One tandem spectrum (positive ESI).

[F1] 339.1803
180.0808 4
197.1077 5 C13H13N2+ (loss of C6H10N2O2)
208.0753 41 C14H10NO+ (loss of C5H13N3O)
221.1071 4
223.1225 100 C15H15N2+ (loss of C4H8N2O2)
224.1256 7
249.1017 5 C16H13N2O+ (loss of C3H10N2O)
251.1184 11 C16H15N2O+ (loss of C3H8N2O)
278.1294 4
296.1389 13 C17H18N3O2+ (loss of C2H5N)
339.1806 51 C19H23N4O2+ (precursor)
Annotation: Likely formula C19H22N4O2 ([M+H]+, ion C19H23N4O2+). Class: Ergoline and derivatives. Confidence 0.90. Retention 400 s.
Possible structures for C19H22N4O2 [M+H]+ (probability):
CN1CC(C(=O)NC2NCCO2)C=C2c3cccc4[nH]cc(c34)CC21 24%
CN(CC(N)=O)C(=O)C1C=C2c3cccc4[nH]cc(c34)CC2N(C)C1 (in silico) 5%
CC(NC(=O)C1C=C2c3cccc4[nH]cc(c34)CC2N(C)C1)C(N)=O (in silico) 4%
something else 67%

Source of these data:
The study covers: Bacteria, Fungi
Acquired on: Q Exactive Plus
Preparation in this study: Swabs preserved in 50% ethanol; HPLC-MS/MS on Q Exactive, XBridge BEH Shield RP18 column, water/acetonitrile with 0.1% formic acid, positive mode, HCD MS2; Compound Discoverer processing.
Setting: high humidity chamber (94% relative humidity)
Material: building material coupon swab
Project: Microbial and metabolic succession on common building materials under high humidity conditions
